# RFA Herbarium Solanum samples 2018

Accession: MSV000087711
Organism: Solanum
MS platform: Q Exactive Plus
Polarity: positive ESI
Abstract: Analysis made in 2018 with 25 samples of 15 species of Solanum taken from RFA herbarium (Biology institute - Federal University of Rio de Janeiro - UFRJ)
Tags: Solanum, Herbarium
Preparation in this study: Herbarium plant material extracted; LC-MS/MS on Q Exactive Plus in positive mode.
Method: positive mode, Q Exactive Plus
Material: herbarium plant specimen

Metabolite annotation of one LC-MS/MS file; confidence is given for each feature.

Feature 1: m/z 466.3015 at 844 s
ions = [(389.2537,167,"C20H37O7+ loss of C2H7NO2"),(371.2421,629,"C20H35O6+ loss of C2H9NO3"),(269.2108,86,"C16H29O3+ loss of C6H15NO6"),(227.2005,63,"C14H27O2+"),(209.1900,1000,"C14H25O+"),(191.1796,112,"C14H23+"),(135.1163,35),(111.1169,41,"C8H15+"),(109.1017,38),(109.0284,75,"C6H5O2+"),(97.1016,82,"C7H13+"),(83.0861,51,"C6H11+"),(81.0705,36),(69.0705,71,"C5H9+")]
Interpretation: Best ion formula, uncertain: C22H44NO9+.

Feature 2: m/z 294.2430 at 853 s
ions = [(294.2426,974,"precursor"),(277.2159,935,"C18H29O2+ loss of NH3"),(259.2057,242,"C18H27O+ loss of H2O + NH3"),(196.1697,670,"C12H22NO+ loss of C6H10O"),(179.1430,1000,"C12H19O+ loss of C6H13NO"),(163.1114,122,"C11H15O+ loss of C7H17NO"),(161.1324,318,"C12H17+ loss of C6H15NO2"),(151.1115,146,"C10H15O+ loss of C8H17NO"),(135.1170,282,"C10H15+ loss of C8H17NO2"),(121.1013,165,"C9H13+ loss of C9H19NO2"),(99.0808,813,"C6H11O+ loss of C12H21NO"),(95.0861,156,"C7H11+ loss of C11H21NO2"),(81.0704,171,"C6H9+"),(71.0861,442,"C5H11+")]
Interpretation: Ion formula C18H32NO2+; adduct and structure open.

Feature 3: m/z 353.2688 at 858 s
ions = [(353.2683,553,"precursor"),(335.2593,96,"C21H35O3+ loss of H2O"),(261.2213,1000,"C18H29O+ loss of C3H8O3"),(243.2106,310,"C18H27+ loss of C3H10O4"),(173.1324,94,"C13H17+ loss of C8H20O4"),(163.1480,129,"C12H19+ loss of C9H18O4"),(149.1323,136,"C11H17+"),(135.1169,139,"C10H15+"),(121.1013,118,"C9H13+"),(109.1014,130,"C8H13+"),(107.0860,112,"C8H11+"),(95.0858,208,"C7H11+"),(81.0705,193,"C6H9+"),(67.0548,104,"C5H7+")]
Interpretation: [M+H]+ of MG 18:3, C21H36O4.

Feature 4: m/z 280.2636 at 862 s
ions = [(280.2633,1000,"precursor"),(263.2368,653,"C18H31O+ loss of NH3"),(245.2264,535,"C18H29+ loss of H2O + NH3"),(133.1012,102,"C10H13+ loss of C8H21NO"),(123.1171,140,"C9H15+ loss of C9H19NO"),(121.1015,114,"C9H13+ loss of C9H21NO"),(109.1014,224,"C8H13+ loss of C10H21NO"),(97.1016,160,"C7H13+ loss of C11H21NO"),(95.0859,264,"C7H11+ loss of C11H23NO"),(83.0861,205,"C6H11+ loss of C12H23NO"),(81.0704,240,"C6H9+ loss of C12H25NO"),(69.0705,173,"C5H9+"),(67.0549,108,"C5H7+"),(57.0706,101,"C4H9+")]
Interpretation: Ion formula C18H34NO+; adduct and structure open.

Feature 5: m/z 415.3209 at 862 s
ions = [(415.3207,920,"precursor"),(283.2416,41,"C21H31+ loss of C6H12O3"),(271.2055,1000,"C19H27O+ loss of C8H16O2"),(253.1951,345,"C19H25+ loss of C8H18O3"),(159.1169,67,"C12H15+"),(157.1012,70,"C12H13+"),(147.1169,46,"C11H15+"),(133.1008,39,"C10H13+"),(125.0962,166,"C8H13O+"),(121.1015,70,"C9H13+"),(109.1014,48,"C8H13+"),(107.0856,51,"C8H11+"),(97.0654,46),(69.0705,125)]
Interpretation: Formula C27H42O3, ion [M+H]+. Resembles diosgenin (CC1CCC2(OC1)OC1CC3C4CC=C5CC(O)CCC5(C)C4CCC3(C)C1C2C) but not peak for peak; possibly an isomer.

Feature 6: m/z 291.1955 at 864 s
ions = [(291.1968,775,"precursor"),(273.1850,650,"C18H25O2+ loss of H2O"),(217.1591,196),(147.0806,152,"C10H11O+ loss of C8H16O2"),(145.1013,179,"C11H13+ loss of C7H14O3"),(131.0856,344,"C10H11+ loss of C8H16O3"),(109.0650,153,"C7H9O+ loss of C11H18O2"),(105.0700,123,"C8H9+ loss of C10H18O3"),(95.0860,137,"C7H11+ loss of C11H16O3"),(95.0496,1000,"C6H7O+ loss of C12H20O2"),(85.0654,122,"C5H9O+"),(81.0705,142,"C6H9+"),(67.0550,168,"C5H7+"),(57.0342,221,"C3H5O+")]
Interpretation: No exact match. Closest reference: FA 18:3;O2 ([M+H-H2O]+ 293.2111), shifted by -2.0157 (-H2). That gives C18H27O3+. The formula is firmer than the structure.

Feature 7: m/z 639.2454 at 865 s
ions = [(639.2442,1000,"precursor"),(621.2344,340,"C35H33N4O7+ loss of H2O"),(607.2153,23),(589.2070,186,"C34H29N4O6+ loss of CH6O2"),(580.2303,27),(571.1965,41,"C34H27N4O5+ loss of CH8O3"),(561.2132,528,"C33H29N4O5+ loss of C2H6O3"),(545.2156,100,"C30H31N3O7+•"),(543.2038,30,"C33H27N4O4+ loss of C2H8O4"),(533.2212,22),(515.2052,71,"C29H29N3O6+•"),(499.1808,17),(214.2152,15),(97.0027,26,"C3HN2O2+")]
Interpretation: C35H35N4O8+; most likely C35H34N4O8 as [M+H]+. No structure assigned. Class: Tetrapyrroles and derivatives.

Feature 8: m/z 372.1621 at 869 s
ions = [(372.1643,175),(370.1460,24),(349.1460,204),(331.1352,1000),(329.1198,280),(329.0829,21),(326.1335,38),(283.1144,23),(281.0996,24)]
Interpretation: No confident match or formula.

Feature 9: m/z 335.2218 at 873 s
ions = [(335.2209,151,"precursor"),(289.1797,1000,"C18H25O3+ loss of C2H6O"),(275.2005,45,"C18H27O2+ loss of C2H4O2"),(271.1692,201,"C18H23O2+ loss of C2H8O2"),(261.1850,54,"C17H25O2+ loss of C3H6O2"),(253.1586,35),(243.1754,30),(233.1535,61,"C15H21O2+ loss of C5H10O2"),(205.1586,21),(177.0909,31),(159.0804,26)]
Interpretation: Ion formula C20H31O4+; adduct and structure open.

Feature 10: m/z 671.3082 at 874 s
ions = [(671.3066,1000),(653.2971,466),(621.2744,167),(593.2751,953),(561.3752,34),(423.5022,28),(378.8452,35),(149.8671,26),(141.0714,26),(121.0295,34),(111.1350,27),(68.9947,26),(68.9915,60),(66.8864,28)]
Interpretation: Not annotated.

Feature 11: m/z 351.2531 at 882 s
ions = [(351.2527,1000,"precursor"),(277.2162,314,"C18H29O2+ loss of C3H6O2"),(249.1481,51,"C15H21O3+ loss of C6H14O"),(179.1430,551,"C12H19O+ loss of C9H16O3"),(161.1321,45,"C12H17+ loss of C9H18O4"),(149.1325,44,"C11H17+"),(135.1167,99,"C10H15+"),(121.1015,106,"C9H13+"),(107.0857,63,"C8H11+"),(99.0809,152,"C6H11O+"),(95.0861,71,"C7H11+"),(93.0704,80,"C7H9+"),(81.0703,78,"C6H9+"),(71.0862,140,"C5H11+")]
Interpretation: Ion formula C21H35O4+; adduct and structure open.

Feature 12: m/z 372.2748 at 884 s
ions = [(355.2478,67,"C20H35O5+ loss of NH3"),(337.2371,1000,"C20H33O4+ loss of H2O + NH3"),(319.2265,379,"C20H31O3+ loss of 2 H2O + NH3"),(309.2057,87,"C18H29O4+ loss of C2H9NO"),(291.1954,637,"C18H27O3+ loss of C2H11NO2"),(273.1848,189,"C18H25O2+ loss of C2H13NO3"),(227.1279,55,"C12H19O4+ loss of C8H19NO"),(217.1435,64,"C11H21O4+ loss of C9H17NO"),(193.1221,78,"C12H17O2+ loss of C8H21NO3"),(189.1117,74,"C9H17O4+ loss of C11H21NO"),(165.0909,61,"C10H13O2+"),(163.1113,97,"C11H15O+"),(125.0963,104,"C8H13O+"),(81.0704,117,"C6H9+")]
Interpretation: Ion formula C20H38NO5+; adduct and structure open.
